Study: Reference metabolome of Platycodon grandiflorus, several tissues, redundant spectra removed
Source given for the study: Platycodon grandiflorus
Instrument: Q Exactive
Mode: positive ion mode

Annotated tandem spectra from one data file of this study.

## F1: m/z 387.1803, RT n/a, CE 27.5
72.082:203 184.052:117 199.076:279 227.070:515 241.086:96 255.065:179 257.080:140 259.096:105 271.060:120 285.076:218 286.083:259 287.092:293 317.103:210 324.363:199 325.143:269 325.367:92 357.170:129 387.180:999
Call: C22H27O6+; most likely C22H26O6 as [M+H]+. No structure assigned. Class: Tannins. Confidence 0.99.
Ranked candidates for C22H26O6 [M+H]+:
  Schisanhenol B, COc1cc2c(c(O)c1OC)-c1c(cc3c(c1OC)OCO3)CC(C)C(C)C2 (0.07)
  Gomisin L2, COc1c(O)cc2c(c1OC)-c1c(cc3c(c1OC)OCO3)CC(C)C(C)C2 (0.05)
  not listed (0.88)
Peak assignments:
  184.052 C12H8O2+•
  199.076 C13H11O2+
  227.070 C14H11O3+
  241.086 C15H13O3+
  255.065 C15H11O4+
  271.060 C15H11O5+
  285.076 C16H13O5+
  286.083 C16H14O5+•
  287.092 C16H15O5+
  317.103 C17H17O6+ (C5H10 lost)
  357.170 C21H25O5+ (CH2O lost)
  387.180 C22H27O6+ precursor

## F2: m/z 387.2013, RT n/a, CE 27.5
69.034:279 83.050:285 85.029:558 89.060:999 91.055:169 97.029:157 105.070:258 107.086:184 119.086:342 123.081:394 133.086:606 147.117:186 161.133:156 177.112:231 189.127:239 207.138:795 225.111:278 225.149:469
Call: C19H31O8+; most likely C19H30O8 as [M+H]+. No structure assigned. Confidence 0.97.
Ranked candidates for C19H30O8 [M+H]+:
  CC1=C(C=CC(CO)OC2OC(CO)C(O)C(O)C2O)C(C)(C)CC(=O)C1 (0.22)
  Sonchuionoside C, CC(=O)C=CC1=C(C)C(O)C(OC2OC(CO)C(O)C(O)C2O)CC1(C)C (0.04)
  not listed (0.74)
Peak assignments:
  69.034 C4H5O+
  83.050 C5H7O+
  85.029 C4H5O2+
  89.060 C4H9O2+
  91.055 C7H7+
  97.029 C5H5O2+
  105.070 C8H9+
  107.086 C8H11+
  119.086 C9H11+
  123.081 C8H11O+
  133.086 C6H13O3+
  147.117 C11H15+
  161.133 C12H17+
  177.112 C8H17O4+
  189.127 C13H17O+
  207.138 C13H19O2+
  225.149 C13H21O3+

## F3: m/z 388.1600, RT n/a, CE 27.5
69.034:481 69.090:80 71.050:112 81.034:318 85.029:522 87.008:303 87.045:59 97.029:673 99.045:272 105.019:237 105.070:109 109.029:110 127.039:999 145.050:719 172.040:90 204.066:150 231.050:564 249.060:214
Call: C17H26NO9+; most likely C17H22O9 as [M+NH4]+. No structure assigned. Class: Organooxygen compounds. Confidence 0.98.
Ranked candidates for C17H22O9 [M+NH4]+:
  O=C(O)CC(=O)OCC1OC(OCCc2ccccc2)C(O)C(O)C1O (in silico) (0.19)
  not listed (0.81)
Peak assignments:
  69.034 C4H5O+
  71.050 C4H7O+
  81.034 C5H5O+
  85.029 C4H5O2+
  87.008 C3H3O3+
  87.045 C4H7O2+
  97.029 C5H5O2+
  99.045 C5H7O2+
  105.019 C3H5O4+
  105.070 C8H9+
  109.029 C6H5O2+
  127.039 C6H7O3+
  145.050 C6H9O4+
  172.040 C10H6NO2+
  204.066 C11H10NO3+
  231.050 C9H11O7+
  249.060 C9H13O8+

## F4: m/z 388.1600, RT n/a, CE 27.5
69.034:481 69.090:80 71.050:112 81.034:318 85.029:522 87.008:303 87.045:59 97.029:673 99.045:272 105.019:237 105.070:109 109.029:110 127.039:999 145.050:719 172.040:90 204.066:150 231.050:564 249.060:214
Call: C17H26NO9+; most likely C17H22O9 as [M+NH4]+. No structure assigned. Confidence 0.98.
Ranked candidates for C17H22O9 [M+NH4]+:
  O=C(O)CC(=O)OCC1OC(OCCc2ccccc2)C(O)C(O)C1O (in silico) (0.19)
  not listed (0.81)
Peak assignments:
  69.034 C4H5O+
  71.050 C4H7O+
  81.034 C5H5O+
  85.029 C4H5O2+
  87.008 C3H3O3+
  87.045 C4H7O2+
  97.029 C5H5O2+
  99.045 C5H7O2+
  105.019 C3H5O4+
  105.070 C8H9+
  109.029 C6H5O2+
  127.039 C6H7O3+
  145.050 C6H9O4+
  172.040 C10H6NO2+
  204.066 C11H10NO3+
  231.050 C9H11O7+
  249.060 C9H13O8+

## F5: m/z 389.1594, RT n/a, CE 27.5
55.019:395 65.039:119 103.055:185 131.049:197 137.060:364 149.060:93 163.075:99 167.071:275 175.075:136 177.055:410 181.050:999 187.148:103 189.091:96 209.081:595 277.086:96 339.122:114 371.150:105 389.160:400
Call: The ion is C21H25O7+. Confidence 1.00.
Peak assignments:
  55.019 C3H3O+
  65.039 C5H5+
  103.055 C8H7+
  131.049 C9H7O+
  137.060 C8H9O2+
  149.060 C9H9O2+
  163.075 C10H11O2+
  167.071 C9H11O3+
  175.075 C11H11O2+
  177.055 C10H9O3+
  181.050 C9H9O4+
  187.148 C14H19+
  189.091 C12H13O2+
  209.081 C11H13O4+
  371.150 C21H23O6+ (H2O lost)
  389.160 C21H25O7+ precursor

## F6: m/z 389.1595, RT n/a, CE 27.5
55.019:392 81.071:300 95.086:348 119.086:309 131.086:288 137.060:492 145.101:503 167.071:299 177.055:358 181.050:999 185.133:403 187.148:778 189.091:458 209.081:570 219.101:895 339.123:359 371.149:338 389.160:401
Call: The ion is C21H25O7+. Confidence 0.95.
Peak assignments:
  55.019 C3H3O+
  81.071 C6H9+
  95.086 C7H11+
  119.086 C9H11+
  131.086 C10H11+
  137.060 C8H9O2+
  145.101 C11H13+
  167.071 C9H11O3+
  177.055 C10H9O3+
  181.050 C9H9O4+
  185.133 C14H17+
  187.148 C14H19+
  189.091 C12H13O2+
  209.081 C11H13O4+
  219.101 C13H15O3+
  339.123 C20H19O5+ (CH6O2 lost)
  371.149 C21H23O6+ (H2O lost)
  389.160 C21H25O7+ precursor

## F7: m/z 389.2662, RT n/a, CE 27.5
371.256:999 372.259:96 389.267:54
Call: C22H38NaO4+; most likely C22H38O4 as [M+Na]+. No structure assigned. Confidence 0.97.
Ranked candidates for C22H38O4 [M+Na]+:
  C=CC(O)(CC=CC1C(O)CC(=O)C1CCCCCCCO)CCCC (0.22)
  CCCCCC(O)C=CC1C(CCCCCCC(=O)O)=C(CC)CC1O (0.07)
  7-[2-(3-hydroxydec-1-enyl)-5-oxocyclopentyl]heptanoic acid, CCCCCCCC(O)C=CC1CCC(=O)C1CCCCCCC(=O)O (0.06)
  CCCCC(C)(O)CC=CC1C(O)CC(=O)C1CCCCCCC(C)=O (0.04)
  CCC1CC(C)(C(O)C=CC2C(O)CC(=O)C2CCCCCCCO)C1 (0.03)
  not listed (0.58)
Peak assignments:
  371.256 C22H36NaO3+ (H2O lost)
  389.267 C22H38NaO4+ precursor

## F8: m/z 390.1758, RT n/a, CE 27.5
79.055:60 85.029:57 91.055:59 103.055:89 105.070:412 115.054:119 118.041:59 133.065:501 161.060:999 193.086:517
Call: Level 2: Syringin | C17H24O9 | [M+NH4]+ | COc1cc(C=CCO)cc(OC)c1OC1OC(CO)C(O)C(O)C1O Stereochemistry is not determined.
Peak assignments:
  79.055 C6H7+
  85.029 C4H5O2+
  91.055 C7H7+
  103.055 C8H7+
  105.070 C8H9+
  115.054 C9H7+
  133.065 C9H9O+
  161.060 C10H9O2+
  193.086 C11H13O3+

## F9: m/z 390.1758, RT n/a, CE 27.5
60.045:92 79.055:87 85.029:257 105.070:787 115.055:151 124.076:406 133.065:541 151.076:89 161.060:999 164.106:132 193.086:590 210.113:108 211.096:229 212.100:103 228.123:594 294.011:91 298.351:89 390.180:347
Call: The ion is C17H28NO9+. Confidence 1.00.
Peak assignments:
  79.055 C6H7+
  85.029 C4H5O2+
  105.070 C8H9+
  115.055 C9H7+
  133.065 C9H9O+
  151.076 C9H11O2+
  161.060 C10H9O2+
  164.106 C10H14NO+
  193.086 C11H13O3+
  210.113 C11H16NO3+
  211.096 C11H15O4+
  228.123 C11H18NO4+
  390.180 C17H28NO9+ precursor

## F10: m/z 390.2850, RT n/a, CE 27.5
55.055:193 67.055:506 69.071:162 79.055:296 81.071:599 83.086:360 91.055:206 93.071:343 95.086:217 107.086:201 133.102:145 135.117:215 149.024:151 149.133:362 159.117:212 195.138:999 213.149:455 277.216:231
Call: C20H40NO6+; most likely C20H36O6 as [M+NH4]+. No structure assigned. Confidence 0.98.
Peak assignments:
  55.055 C4H7+
  67.055 C5H7+
  69.071 C5H9+
  79.055 C6H7+
  81.071 C6H9+
  83.086 C6H11+
  91.055 C7H7+
  93.071 C7H9+
  95.086 C7H11+
  107.086 C8H11+
  133.102 C10H13+
  135.117 C10H15+
  149.024 C8H5O3+
  149.133 C11H17+
  159.117 C12H15+
  195.138 C12H19O2+
  213.149 C12H21O3+
  277.216 C18H29O2+

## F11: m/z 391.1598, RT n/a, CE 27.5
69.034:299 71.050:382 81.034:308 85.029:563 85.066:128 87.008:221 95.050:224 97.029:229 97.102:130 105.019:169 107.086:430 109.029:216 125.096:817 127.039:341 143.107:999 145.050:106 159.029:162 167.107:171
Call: The ion is C17H27O10+. Confidence 0.99.
Peak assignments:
  69.034 C4H5O+
  71.050 C4H7O+
  81.034 C5H5O+
  85.029 C4H5O2+
  85.066 C5H9O+
  87.008 C3H3O3+
  95.050 C6H7O+
  97.029 C5H5O2+
  97.102 C7H13+
  105.019 C3H5O4+
  107.086 C8H11+
  109.029 C6H5O2+
  125.096 C8H13O+
  127.039 C6H7O3+
  143.107 C8H15O2+
  145.050 C6H9O4+
  159.029 C6H7O5+
  167.107 C10H15O2+

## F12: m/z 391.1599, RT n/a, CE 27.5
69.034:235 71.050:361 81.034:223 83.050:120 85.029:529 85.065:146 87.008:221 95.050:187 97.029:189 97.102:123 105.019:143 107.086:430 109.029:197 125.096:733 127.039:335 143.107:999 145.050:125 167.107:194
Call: The ion is C17H27O10+. Confidence 0.99.
Peak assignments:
  69.034 C4H5O+
  71.050 C4H7O+
  81.034 C5H5O+
  83.050 C5H7O+
  85.029 C4H5O2+
  85.065 C5H9O+
  87.008 C3H3O3+
  95.050 C6H7O+
  97.029 C5H5O2+
  97.102 C7H13+
  105.019 C3H5O4+
  107.086 C8H11+
  109.029 C6H5O2+
  125.096 C8H13O+
  127.039 C6H7O3+
  143.107 C8H15O2+
  145.050 C6H9O4+
  167.107 C10H15O2+

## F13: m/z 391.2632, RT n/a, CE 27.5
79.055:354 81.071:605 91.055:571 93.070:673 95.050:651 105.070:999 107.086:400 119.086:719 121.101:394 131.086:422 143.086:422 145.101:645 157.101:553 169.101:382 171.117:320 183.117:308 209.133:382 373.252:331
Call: Best ion formula, uncertain: C27H35O2+. Confidence 0.81.
Peak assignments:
  79.055 C6H7+
  81.071 C6H9+
  91.055 C7H7+
  93.070 C7H9+
  95.050 C6H7O+
  105.070 C8H9+
  107.086 C8H11+
  119.086 C9H11+
  121.101 C9H13+
  131.086 C10H11+
  143.086 C11H11+
  145.101 C11H13+
  157.101 C12H13+
  169.101 C13H13+
  171.117 C13H15+
  183.117 C14H15+
  209.133 C16H17+

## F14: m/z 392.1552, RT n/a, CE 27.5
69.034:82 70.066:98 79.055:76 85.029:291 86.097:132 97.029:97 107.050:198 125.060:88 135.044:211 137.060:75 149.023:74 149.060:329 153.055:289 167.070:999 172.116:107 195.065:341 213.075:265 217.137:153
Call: C16H26NO10+; most likely C16H22O10 as [M+NH4]+. No structure assigned. Confidence 0.95.
Peak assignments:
  69.034 C4H5O+
  79.055 C6H7+
  85.029 C4H5O2+
  97.029 C5H5O2+
  107.050 C7H7O+
  125.060 C7H9O2+
  135.044 C8H7O2+
  137.060 C8H9O2+
  149.023 C8H5O3+
  149.060 C9H9O2+
  153.055 C8H9O3+
  167.070 C9H11O3+
  195.065 C10H11O4+
  213.075 C10H13O5+

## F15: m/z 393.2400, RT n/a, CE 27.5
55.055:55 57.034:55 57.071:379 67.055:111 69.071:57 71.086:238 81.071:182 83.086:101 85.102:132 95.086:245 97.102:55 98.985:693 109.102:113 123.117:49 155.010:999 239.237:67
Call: The ion is C19H38O6P+. Confidence 1.00.
Ranked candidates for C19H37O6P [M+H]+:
  CPA(16:0/0:0), CCCCCCCCCCCCCCCC(=O)OCC1COP(=O)(O)O1 (0.30)
  not listed (0.70)
Peak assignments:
  55.055 C4H7+
  57.034 C3H5O+
  57.071 C4H9+
  67.055 C5H7+
  69.071 C5H9+
  71.086 C5H11+
  81.071 C6H9+
  83.086 C6H11+
  85.102 C6H13+
  95.086 C7H11+
  97.102 C7H13+
  98.985 H4O4P+
  109.102 C8H13+
  123.117 C9H15+
  155.010 C3H8O5P+
  239.237 C16H31O+

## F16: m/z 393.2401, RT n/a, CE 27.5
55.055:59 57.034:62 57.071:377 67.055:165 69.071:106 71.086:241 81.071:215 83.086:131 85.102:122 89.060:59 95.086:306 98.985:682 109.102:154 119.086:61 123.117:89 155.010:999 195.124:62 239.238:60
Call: The ion is C19H38O6P+. Class: Glycerophospholipids. Confidence 1.00.
Ranked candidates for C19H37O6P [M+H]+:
  CPA(16:0/0:0), CCCCCCCCCCCCCCCC(=O)OCC1COP(=O)(O)O1 (0.30)
  not listed (0.70)
Peak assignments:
  55.055 C4H7+
  57.034 C3H5O+
  57.071 C4H9+
  67.055 C5H7+
  69.071 C5H9+
  71.086 C5H11+
  81.071 C6H9+
  83.086 C6H11+
  85.102 C6H13+
  89.060 C4H9O2+
  95.086 C7H11+
  98.985 H4O4P+
  109.102 C8H13+
  119.086 C9H11+
  123.117 C9H15+
  155.010 C3H8O5P+
  239.238 C16H31O+

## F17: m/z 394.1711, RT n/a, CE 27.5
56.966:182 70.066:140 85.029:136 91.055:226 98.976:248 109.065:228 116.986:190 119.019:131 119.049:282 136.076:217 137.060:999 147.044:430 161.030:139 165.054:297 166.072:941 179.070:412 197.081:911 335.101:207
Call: The ion is C16H28NO10+. Confidence 0.96.
Peak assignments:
  85.029 C4H5O2+
  91.055 C7H7+
  109.065 C7H9O+
  119.049 C8H7O+
  137.060 C8H9O2+
  147.044 C9H7O2+
  165.054 C9H9O3+
  179.070 C10H11O3+
  197.081 C10H13O4+

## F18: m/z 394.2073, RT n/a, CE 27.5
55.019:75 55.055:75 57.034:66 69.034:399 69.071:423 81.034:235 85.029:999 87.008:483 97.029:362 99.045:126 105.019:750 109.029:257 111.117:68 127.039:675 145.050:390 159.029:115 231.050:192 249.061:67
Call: C17H32NO9+; most likely C17H28O9 as [M+NH4]+. No structure assigned. Confidence 0.99.
Ranked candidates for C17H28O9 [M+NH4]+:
  C=CCCCCCCOC1OC(COC(=O)CC(=O)O)C(O)C(O)C1O (in silico) (0.14)
  not listed (0.86)
Peak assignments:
  55.019 C3H3O+
  55.055 C4H7+
  57.034 C3H5O+
  69.034 C4H5O+
  69.071 C5H9+
  81.034 C5H5O+
  85.029 C4H5O2+
  87.008 C3H3O3+
  97.029 C5H5O2+
  99.045 C5H7O2+
  105.019 C3H5O4+
  109.029 C6H5O2+
  111.117 C8H15+
  127.039 C6H7O3+
  145.050 C6H9O4+
  159.029 C6H7O5+
  249.061 C9H13O8+

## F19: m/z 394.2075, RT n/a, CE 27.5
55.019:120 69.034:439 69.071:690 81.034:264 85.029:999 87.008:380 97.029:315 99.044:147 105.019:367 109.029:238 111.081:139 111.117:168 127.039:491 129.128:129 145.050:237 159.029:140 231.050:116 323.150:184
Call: C17H32NO9+; most likely C17H28O9 as [M+NH4]+. No structure assigned. Confidence 0.97.
Ranked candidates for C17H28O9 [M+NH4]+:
  C=CCCCCCCOC1OC(COC(=O)CC(=O)O)C(O)C(O)C1O (in silico) (0.14)
  not listed (0.86)
Peak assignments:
  55.019 C3H3O+
  69.034 C4H5O+
  69.071 C5H9+
  81.034 C5H5O+
  85.029 C4H5O2+
  87.008 C3H3O3+
  97.029 C5H5O2+
  99.044 C5H7O2+
  105.019 C3H5O4+
  109.029 C6H5O2+
  111.081 C7H11O+
  111.117 C8H15+
  127.039 C6H7O3+
  129.128 C8H17O+
  145.050 C6H9O4+
  159.029 C6H7O5+
  323.150 C17H23O6+ (H9NO3 lost)

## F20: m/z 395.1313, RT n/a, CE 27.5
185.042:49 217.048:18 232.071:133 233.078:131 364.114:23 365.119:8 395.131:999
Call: [M+Na]+ of Syringin (C17H24O9); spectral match. COc1cc(C=CCO)cc(OC)c1OC1OC(CO)C(O)C(O)C1O A positional isomer or stereoisomer could give the same spectrum.
Peak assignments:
  185.042 C6H10NaO5+
  217.048 C10H10NaO4+
  232.071 C11H13NaO4+•
  233.078 C11H14NaO4+
  364.114 C16H21NaO8+•
  395.131 C17H24NaO9+ precursor

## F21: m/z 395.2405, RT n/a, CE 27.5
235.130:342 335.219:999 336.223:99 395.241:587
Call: The ion is C20H36NaO6+. Confidence 0.98.
Peak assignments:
  235.130 C12H20NaO3+
  335.219 C18H32NaO4+ (C2H4O2 lost)
  395.241 C20H36NaO6+ precursor

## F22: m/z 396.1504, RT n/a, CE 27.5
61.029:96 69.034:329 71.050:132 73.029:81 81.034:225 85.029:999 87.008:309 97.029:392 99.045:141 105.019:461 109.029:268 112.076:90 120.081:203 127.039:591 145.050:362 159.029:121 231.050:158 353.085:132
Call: The ion is C15H26NO11+. Confidence 0.99.
Peak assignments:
  61.029 C2H5O2+
  69.034 C4H5O+
  71.050 C4H7O+
  73.029 C3H5O2+
  81.034 C5H5O+
  85.029 C4H5O2+
  87.008 C3H3O3+
  97.029 C5H5O2+
  99.045 C5H7O2+
  105.019 C3H5O4+
  109.029 C6H5O2+
  127.039 C6H7O3+
  145.050 C6H9O4+
  159.029 C6H7O5+
  231.050 C9H11O7+

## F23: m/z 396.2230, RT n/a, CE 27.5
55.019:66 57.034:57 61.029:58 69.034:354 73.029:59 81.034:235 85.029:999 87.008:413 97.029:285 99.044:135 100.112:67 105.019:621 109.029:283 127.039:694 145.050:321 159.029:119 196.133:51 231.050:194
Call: C17H34NO9+; most likely C17H30O9 as [M+NH4]+. No structure assigned. Confidence 0.98.
Ranked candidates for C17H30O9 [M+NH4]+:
  CCCCCCCCOC1OC(COC(=O)CC(=O)O)C(O)C(O)C1O (in silico) (0.17)
  not listed (0.83)
Peak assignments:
  55.019 C3H3O+
  57.034 C3H5O+
  61.029 C2H5O2+
  69.034 C4H5O+
  73.029 C3H5O2+
  81.034 C5H5O+
  85.029 C4H5O2+
  87.008 C3H3O3+
  97.029 C5H5O2+
  99.044 C5H7O2+
  105.019 C3H5O4+
  109.029 C6H5O2+
  127.039 C6H7O3+
  145.050 C6H9O4+
  159.029 C6H7O5+
  196.133 C11H18NO2+

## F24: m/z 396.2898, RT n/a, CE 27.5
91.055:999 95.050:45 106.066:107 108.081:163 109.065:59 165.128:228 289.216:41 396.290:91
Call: C26H38NO2+; most likely C26H37NO2 as [M+H]+. No structure assigned. Confidence 0.91.
Peak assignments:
  91.055 C7H7+
  95.050 C6H7O+
  106.066 C7H8N+
  108.081 C7H10N+
  109.065 C7H9O+
  165.128 C11H17O+
  289.216 C19H29O2+
  396.290 C26H38NO2+ precursor

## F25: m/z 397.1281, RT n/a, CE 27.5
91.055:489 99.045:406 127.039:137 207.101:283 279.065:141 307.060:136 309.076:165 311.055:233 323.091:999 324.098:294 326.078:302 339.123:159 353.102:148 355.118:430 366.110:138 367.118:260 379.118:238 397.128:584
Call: The ion is C22H21O7+. Confidence 1.00.
Peak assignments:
  91.055 C7H7+
  99.045 C5H7O2+
  127.039 C6H7O3+
  207.101 C12H15O3+
  279.065 C17H11O4+
  307.060 C18H11O5+ (C4H10O2 lost)
  309.076 C18H13O5+ (C4H8O2 lost)
  311.055 C17H11O6+ (C5H10O lost)
  323.091 C19H15O5+ (C3H6O2 lost)
  326.078 C18H14O6+•
  339.123 C20H19O5+ (C2H2O2 lost)
  353.102 C20H17O6+ (C2H4O lost)
  355.118 C20H19O6+ (C2H2O lost)
  366.110 C21H18O6+•
  367.118 C21H19O6+ (CH2O lost)
  379.118 C22H19O6+ (H2O lost)
  397.128 C22H21O7+ precursor

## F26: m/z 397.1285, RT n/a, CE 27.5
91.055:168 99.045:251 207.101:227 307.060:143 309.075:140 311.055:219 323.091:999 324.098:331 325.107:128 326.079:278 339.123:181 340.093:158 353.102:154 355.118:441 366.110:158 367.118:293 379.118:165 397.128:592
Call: The ion is C22H21O7+. Confidence 1.00.
Ranked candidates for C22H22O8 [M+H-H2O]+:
  COc1c2c(cc(CC(C)=O)c1-c1c(CC(C)=O)cc3c(c1OC)OCO3)OCO2 (0.11)
  not listed (0.89)
Peak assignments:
  91.055 C7H7+
  99.045 C5H7O2+
  207.101 C12H15O3+
  311.055 C17H11O6+ (C5H10O lost)
  323.091 C19H15O5+ (C3H6O2 lost)
  325.107 C19H17O5+ (C3H4O2 lost)
  326.079 C18H14O6+•
  339.123 C20H19O5+ (C2H2O2 lost)
  353.102 C20H17O6+ (C2H4O lost)
  355.118 C20H19O6+ (C2H2O lost)
  366.110 C21H18O6+•
  367.118 C21H19O6+ (CH2O lost)
  379.118 C22H19O6+ (H2O lost)
  397.128 C22H21O7+ precursor

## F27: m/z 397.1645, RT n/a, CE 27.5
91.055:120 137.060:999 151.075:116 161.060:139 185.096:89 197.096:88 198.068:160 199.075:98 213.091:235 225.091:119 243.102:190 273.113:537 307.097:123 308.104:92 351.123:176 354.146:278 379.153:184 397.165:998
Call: The ion is C23H25O6+. Confidence 0.98.
Peak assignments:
  91.055 C7H7+
  137.060 C8H9O2+
  151.075 C9H11O2+
  161.060 C10H9O2+
  185.096 C13H13O+
  197.096 C14H13O+
  198.068 C13H10O2+•
  199.075 C13H11O2+
  213.091 C14H13O2+
  225.091 C15H13O2+
  243.102 C15H15O3+
  273.113 C16H17O4+
  307.097 C19H15O4+ (C4H10O2 lost)
  351.123 C21H19O5+ (C2H6O lost)
  397.165 C23H25O6+ precursor

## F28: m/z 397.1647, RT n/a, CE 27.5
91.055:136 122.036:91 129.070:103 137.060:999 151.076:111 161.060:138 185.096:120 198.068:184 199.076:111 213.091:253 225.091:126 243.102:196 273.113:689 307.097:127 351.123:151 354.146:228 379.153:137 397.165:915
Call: Best ion formula, uncertain: C23H25O6+. Confidence 0.60.
Peak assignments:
  91.055 C7H7+
  129.070 C10H9+
  137.060 C8H9O2+
  151.076 C9H11O2+
  161.060 C10H9O2+
  185.096 C13H13O+
  198.068 C13H10O2+•
  199.076 C13H11O2+
  213.091 C14H13O2+
  225.091 C15H13O2+
  243.102 C15H15O3+
  273.113 C16H17O4+
  307.097 C19H15O4+ (C4H10O2 lost)
  351.123 C21H19O5+ (C2H6O lost)
  354.146 C21H22O5+•
  397.165 C23H25O6+ precursor

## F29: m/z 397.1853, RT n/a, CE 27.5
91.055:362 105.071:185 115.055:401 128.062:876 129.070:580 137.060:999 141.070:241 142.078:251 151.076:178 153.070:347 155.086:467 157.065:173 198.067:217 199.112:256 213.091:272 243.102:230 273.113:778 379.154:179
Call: C20H29O8+; most likely C20H28O8 as [M+H]+. No structure assigned. Confidence 0.93.
Peak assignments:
  91.055 C7H7+
  105.071 C8H9+
  115.055 C9H7+
  128.062 C10H8+•
  129.070 C10H9+
  137.060 C8H9O2+
  141.070 C11H9+
  142.078 C11H10+•
  151.076 C9H11O2+
  153.070 C12H9+
  155.086 C12H11+
  157.065 C11H9O+
  198.067 C13H10O2+•
  199.112 C14H15O+
  213.091 C14H13O2+
